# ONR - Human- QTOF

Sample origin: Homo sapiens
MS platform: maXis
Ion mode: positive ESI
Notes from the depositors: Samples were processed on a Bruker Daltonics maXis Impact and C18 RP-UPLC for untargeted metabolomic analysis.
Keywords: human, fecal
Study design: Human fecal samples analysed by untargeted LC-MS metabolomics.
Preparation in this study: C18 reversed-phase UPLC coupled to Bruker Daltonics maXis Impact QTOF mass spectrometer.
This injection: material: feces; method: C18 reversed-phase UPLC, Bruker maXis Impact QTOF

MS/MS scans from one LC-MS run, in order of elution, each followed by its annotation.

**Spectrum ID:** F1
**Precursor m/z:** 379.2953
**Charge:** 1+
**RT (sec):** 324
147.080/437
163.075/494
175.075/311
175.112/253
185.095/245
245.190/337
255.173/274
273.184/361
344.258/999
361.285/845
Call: Best ion formula, uncertain: C22H39N2O3+.
Assigned peaks: 147.080 C10H11O+; 163.075 C10H11O2+; 175.075 C11H11O2+; 175.112 C12H15O+; 185.095 C13H13O+; 245.190 C17H25O+; 344.258 C22H34NO2+ (loss of H2O + NH3); 361.285 C22H37N2O2+ (loss of H2O)

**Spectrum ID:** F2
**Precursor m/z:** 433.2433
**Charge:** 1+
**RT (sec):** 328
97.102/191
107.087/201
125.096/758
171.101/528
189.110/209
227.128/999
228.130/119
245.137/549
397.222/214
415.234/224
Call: Best ion formula, uncertain: C21H37O9+.
Assigned peaks: 125.096 C8H13O+; 171.101 C9H15O3+; 227.128 C12H19O4+; 245.137 C12H21O5+; 397.222 C21H33O7+ (loss of 2 H2O); 415.234 C21H35O8+ (loss of H2O)

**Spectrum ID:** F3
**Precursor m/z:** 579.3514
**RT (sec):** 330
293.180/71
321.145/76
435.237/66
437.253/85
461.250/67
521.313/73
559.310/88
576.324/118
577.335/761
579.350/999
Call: Unassigned.

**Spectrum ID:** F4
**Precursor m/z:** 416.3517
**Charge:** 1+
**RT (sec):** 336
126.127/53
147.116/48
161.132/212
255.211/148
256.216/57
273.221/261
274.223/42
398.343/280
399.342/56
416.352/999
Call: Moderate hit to Tomatidine, C1(O)CCC2(C)C(CCC3C2CCC2(C)C3CC3OC4(CCC(C)CN4)C(C)C32)C1; C27H45NO2 as [M+H]+. The formula is firmer than the structure.
Assigned peaks: 126.127 C8H16N+; 147.116 C11H15+; 161.132 C12H17+; 255.211 C19H27+; 273.221 C19H29O+; 398.343 C27H44NO+ (loss of H2O); 416.352 C27H46NO2+ precursor

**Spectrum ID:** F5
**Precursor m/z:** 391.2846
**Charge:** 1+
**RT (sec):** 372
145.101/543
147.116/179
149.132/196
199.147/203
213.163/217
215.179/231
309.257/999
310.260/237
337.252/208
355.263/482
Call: [M+H]+, C24H38O4, CC(CCC(=O)O)C1CCC2C3CCC4CC(O)CCC4(C)C3CC(=O)C12C, 12-Ketolithocholic acid [level 2] Isomers are not excluded.
Assigned peaks: 145.101 C11H13+; 147.116 C11H15+; 149.132 C11H17+; 199.147 C15H19+; 213.163 C16H21+; 215.179 C16H23+; 309.257 C23H33+ (loss of CH6O4); 337.252 C24H33O+ (loss of 3 H2O); 355.263 C24H35O2+ (loss of 2 H2O)

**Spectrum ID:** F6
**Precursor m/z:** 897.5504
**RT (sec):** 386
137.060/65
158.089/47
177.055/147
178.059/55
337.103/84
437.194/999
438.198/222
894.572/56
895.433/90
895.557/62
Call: No annotation.

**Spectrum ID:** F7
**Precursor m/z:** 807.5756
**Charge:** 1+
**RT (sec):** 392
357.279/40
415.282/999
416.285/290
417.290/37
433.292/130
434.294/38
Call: Composition C48H80NaO8+; not identified further. Likely class: Steroids and steroid derivatives.
Assigned peaks: 357.279 C24H37O2+

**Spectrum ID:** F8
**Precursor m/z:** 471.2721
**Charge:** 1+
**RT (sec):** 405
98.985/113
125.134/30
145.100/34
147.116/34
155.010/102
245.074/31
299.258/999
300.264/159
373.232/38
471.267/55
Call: [M+H]+ of LPG 15:0, C21H43O9P.
Assigned peaks: 98.985 H4O4P+; 155.010 C3H8O5P+; 299.258 C18H35O3+; 471.267 C21H44O9P+ precursor

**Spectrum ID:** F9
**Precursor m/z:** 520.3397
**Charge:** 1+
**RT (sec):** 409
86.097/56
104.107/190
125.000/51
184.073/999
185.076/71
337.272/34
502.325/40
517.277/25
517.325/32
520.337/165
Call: Lipid: LPC 18:2 (C26H50NO7P, [M+H]+).
Assigned peaks: 86.097 C5H12N+; 104.107 C5H14NO+; 125.000 C2H6O4P+; 184.073 C5H15NO4P+; 520.337 C26H51NO7P+ precursor

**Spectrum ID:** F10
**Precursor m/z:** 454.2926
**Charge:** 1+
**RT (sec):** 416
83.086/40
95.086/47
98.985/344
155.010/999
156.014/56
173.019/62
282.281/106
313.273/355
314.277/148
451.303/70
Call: Level 3: LPE 16:0 | C21H44NO7P | [M+H]+.
Assigned peaks: 95.086 C7H11+; 98.985 H4O4P+; 155.010 C3H8O5P+; 313.273 C19H37O3+

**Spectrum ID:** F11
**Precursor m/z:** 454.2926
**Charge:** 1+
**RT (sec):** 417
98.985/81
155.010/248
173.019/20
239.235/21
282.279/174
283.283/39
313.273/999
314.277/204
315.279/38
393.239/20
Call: Lipid: LPE 16:0 (C21H44NO7P, [M+H]+).
Assigned peaks: 98.985 H4O4P+; 155.010 C3H8O5P+; 282.279 C18H36NO+; 313.273 C19H37O3+

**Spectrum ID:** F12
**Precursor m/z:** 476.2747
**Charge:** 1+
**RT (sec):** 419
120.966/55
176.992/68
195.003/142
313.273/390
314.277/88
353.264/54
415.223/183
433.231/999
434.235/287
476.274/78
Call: Level 3: C21H44NO7P | [M+Na]+ | LPE 16:0 or isomer. Branching and the place of the chain on the backbone are not determined.
Assigned peaks: 176.992 C3H7NaO5P+; 195.003 C3H9NaO6P+; 313.273 C19H37O3+; 353.264 C19H38NaO4+; 415.223 C19H37NaO6P+ (loss of C2H7NO); 433.231 C19H39NaO7P+ (loss of C2H5N); 476.274 C21H44NNaO7P+ precursor

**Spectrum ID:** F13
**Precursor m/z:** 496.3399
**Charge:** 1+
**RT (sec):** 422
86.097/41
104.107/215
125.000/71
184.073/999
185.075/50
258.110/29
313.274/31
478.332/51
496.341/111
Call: LPC 16:0, C24H50NO7P, [M+H]+; lysophosphatidylcholine by its class-specific fragments.
Assigned peaks: 104.107 C5H14NO+; 125.000 C2H6O4P+; 184.073 C5H15NO4P+; 496.341 C24H51NO7P+ precursor

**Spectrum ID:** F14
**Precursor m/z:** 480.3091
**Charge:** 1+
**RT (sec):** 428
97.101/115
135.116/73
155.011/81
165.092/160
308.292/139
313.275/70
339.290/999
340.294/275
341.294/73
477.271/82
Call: [M+H]+ of LPE 18:1, C23H46NO7P (rule-based lipid annotation). Double-bond position and branching are not determined.
Assigned peaks: 97.101 C7H13+; 135.116 C10H15+; 165.092 C10H13O2+; 313.275 C19H37O3+; 339.290 C21H39O3+

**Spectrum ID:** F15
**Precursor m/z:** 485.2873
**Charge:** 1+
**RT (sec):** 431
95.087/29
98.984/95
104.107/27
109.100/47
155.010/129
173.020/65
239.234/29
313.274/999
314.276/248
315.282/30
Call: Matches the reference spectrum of LPG 16:0: C22H45O9P, ion [M+H]+.
Assigned peaks: 155.010 C3H8O5P+; 173.020 C3H10O6P+; 313.274 C19H37O3+

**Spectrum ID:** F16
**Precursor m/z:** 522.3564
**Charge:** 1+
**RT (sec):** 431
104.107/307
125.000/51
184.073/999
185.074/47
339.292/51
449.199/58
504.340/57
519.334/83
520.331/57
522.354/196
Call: Lipid: LPC 18:1 (C26H52NO7P, [M+H]+). Double-bond position and branching are not determined.
Assigned peaks: 104.107 C5H14NO+; 125.000 C2H6O4P+; 184.073 C5H15NO4P+; 522.354 C26H53NO7P+ precursor

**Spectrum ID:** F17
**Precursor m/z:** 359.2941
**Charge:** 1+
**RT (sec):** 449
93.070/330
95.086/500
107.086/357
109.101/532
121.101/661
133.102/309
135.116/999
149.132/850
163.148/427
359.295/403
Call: Composition C24H39O2+; not identified further.
Assigned peaks: 93.070 C7H9+; 95.086 C7H11+; 107.086 C8H11+; 109.101 C8H13+; 121.101 C9H13+; 133.102 C10H13+; 135.116 C10H15+; 149.132 C11H17+; 163.148 C12H19+; 359.295 C24H39O2+ precursor

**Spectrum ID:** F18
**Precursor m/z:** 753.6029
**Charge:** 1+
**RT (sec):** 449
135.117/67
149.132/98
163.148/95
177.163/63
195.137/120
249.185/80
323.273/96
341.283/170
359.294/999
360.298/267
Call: Composition C48H81O6+; not identified further.
Assigned peaks: 135.117 C10H15+; 149.132 C11H17+; 163.148 C12H19+; 177.163 C13H21+; 195.137 C12H19O2+; 249.185 C16H25O2+; 323.273 C24H35+; 341.283 C24H37O+; 359.294 C24H39O2+

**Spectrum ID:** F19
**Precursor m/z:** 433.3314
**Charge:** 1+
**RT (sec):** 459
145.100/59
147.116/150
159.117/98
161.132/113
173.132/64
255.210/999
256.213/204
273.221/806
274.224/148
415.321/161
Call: Composition C27H45O4+; not identified further.
Assigned peaks: 145.100 C11H13+; 147.116 C11H15+; 159.117 C12H15+; 161.132 C12H17+; 173.132 C13H17+; 255.210 C19H27+; 273.221 C19H29O+; 415.321 C27H43O3+ (loss of H2O)

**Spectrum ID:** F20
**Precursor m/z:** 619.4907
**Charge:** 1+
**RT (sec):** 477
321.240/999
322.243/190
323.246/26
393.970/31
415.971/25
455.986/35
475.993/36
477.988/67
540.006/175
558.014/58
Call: Composition C36H68NaO6+; not identified further.
Assigned peaks: 321.240 C18H34NaO3+

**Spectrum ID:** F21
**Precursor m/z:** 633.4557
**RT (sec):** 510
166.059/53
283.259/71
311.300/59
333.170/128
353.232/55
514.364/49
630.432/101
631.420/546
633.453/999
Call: Not annotated.

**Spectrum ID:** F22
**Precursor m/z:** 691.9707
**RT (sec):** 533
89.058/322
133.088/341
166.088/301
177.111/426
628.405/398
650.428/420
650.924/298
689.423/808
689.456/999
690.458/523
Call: No confident match or formula.

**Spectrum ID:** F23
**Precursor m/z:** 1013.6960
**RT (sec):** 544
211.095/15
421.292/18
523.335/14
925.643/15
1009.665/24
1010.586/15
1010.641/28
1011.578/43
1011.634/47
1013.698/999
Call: Unassigned.

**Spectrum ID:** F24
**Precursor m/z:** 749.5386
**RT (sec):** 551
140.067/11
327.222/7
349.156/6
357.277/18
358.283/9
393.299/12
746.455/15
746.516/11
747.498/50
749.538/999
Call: Unassigned.

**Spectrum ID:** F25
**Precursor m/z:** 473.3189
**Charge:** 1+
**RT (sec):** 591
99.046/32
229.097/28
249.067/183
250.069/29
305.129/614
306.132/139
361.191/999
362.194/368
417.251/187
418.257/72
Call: Ion C29H46O3P+, likely [M+H]+ of C29H45O3P; structure open. Likely class: Benzene and substituted derivatives.
Assigned peaks: 249.067 C13H14O3P+; 305.129 C17H22O3P+; 361.191 C21H30O3P+
Candidates for C29H45O3P [M+H]+, with the chance of each: CC(C)(C)c1ccc(OP(C)(=O)Oc2ccc(C(C)(C)C)cc2C(C)(C)C)c(C(C)(C)C)c1: 0.25; bis(2,4-ditert-butylphenyl) methyl phosphite, COP(Oc1ccc(C(C)(C)C)cc1C(C)(C)C)Oc1ccc(C(C)(C)C)cc1C(C)(C)C: 0.14; Cc1cc(C(C)(C)C)c(OP(O)Oc2ccc(C(C)(C)C)cc2C(C)(C)C)c(C(C)(C)C)c1: 0.11; other: 0.50

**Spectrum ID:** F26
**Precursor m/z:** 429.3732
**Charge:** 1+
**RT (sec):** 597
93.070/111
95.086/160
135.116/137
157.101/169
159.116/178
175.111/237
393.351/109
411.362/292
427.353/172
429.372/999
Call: Composition C29H49O2+; not identified further.
Assigned peaks: 93.070 C7H9+; 95.086 C7H11+; 135.116 C10H15+; 157.101 C12H13+; 159.116 C12H15+; 175.111 C12H15O+; 393.351 C29H45+ (loss of 2 H2O); 411.362 C29H47O+ (loss of H2O); 429.372 C29H49O2+ precursor

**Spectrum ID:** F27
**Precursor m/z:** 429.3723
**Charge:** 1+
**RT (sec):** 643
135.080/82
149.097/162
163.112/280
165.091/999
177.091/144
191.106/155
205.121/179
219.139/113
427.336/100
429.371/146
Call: Composition C29H49O2+; not identified further. Likely class: Prenol lipids.
Assigned peaks: 135.080 C9H11O+; 163.112 C11H15O+; 165.091 C10H13O2+; 177.091 C11H13O2+; 191.106 C12H15O2+; 205.121 C13H17O2+; 429.371 C29H49O2+ precursor
Candidates for C29H48O2 [M+H]+, with the chance of each: Cc1c(C)c2c(c(C)c1O)CCC(C)(C=CCC(C)CCCC(C)CCCC(C)C)O2: 0.26; other: 0.74

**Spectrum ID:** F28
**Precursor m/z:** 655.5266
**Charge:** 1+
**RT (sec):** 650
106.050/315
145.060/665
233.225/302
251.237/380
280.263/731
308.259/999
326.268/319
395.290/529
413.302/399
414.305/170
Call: Ion C37H71N2O7+, likely [M+H]+ of C37H70N2O7; structure open. Likely class: Carboxylic acids and derivatives.
Assigned peaks: 106.050 C3H8NO3+; 145.060 C5H9N2O3+; 233.225 C17H29+; 251.237 C17H31O+; 280.263 C18H34NO+; 308.259 C19H34NO2+; 326.268 C19H36NO3+; 395.290 C22H39N2O4+; 413.302 C22H41N2O5+
Candidates for C37H70N2O7 [M+H]+, with the chance of each: CC(C)CCCCCCCCCCCC(=O)OC(CCCCCCCCCCCC(C)C)CC(=O)NCC(=O)NC(CO)C(=O)O: 0.49; NAGlySer 15:0/17:0, CCCCCCCCCCCCCCC(=O)OC(CCCCCCCC)CCCCCCCC(=O)NCC(=O)NC(CO)C(=O)O: 0.05; other: 0.46

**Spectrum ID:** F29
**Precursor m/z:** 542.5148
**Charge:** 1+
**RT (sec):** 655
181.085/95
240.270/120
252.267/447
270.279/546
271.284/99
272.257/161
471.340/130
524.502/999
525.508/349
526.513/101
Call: Ion C33H68NO4+, likely [M+H]+ of C33H67NO4; structure open.
Assigned peaks: 252.267 C17H34N+; 270.279 C17H36NO+; 272.257 C16H34NO2+; 524.502 C33H66NO3+ (loss of H2O)

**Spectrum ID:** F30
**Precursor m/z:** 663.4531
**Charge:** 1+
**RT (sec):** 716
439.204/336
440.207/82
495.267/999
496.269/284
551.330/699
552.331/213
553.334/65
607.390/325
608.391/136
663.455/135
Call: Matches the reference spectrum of Tris(2,4-di-tert-butylphenyl)phosphate. Formula C42H63O4P, ion [M+H]+, structure CC(C)(C)c1ccc(OP(=O)(Oc2ccc(C(C)(C)C)cc2C(C)(C)C)Oc2ccc(C(C)(C)C)cc2C(C)(C)C)c(C(C)(C)C)c1. Regioisomers cannot be ruled out by MS2.
Assigned peaks: 439.204 C26H32O4P+; 495.267 C30H40O4P+; 551.330 C34H48O4P+; 607.390 C38H56O4P+ (loss of C4H8); 663.455 C42H64O4P+ precursor
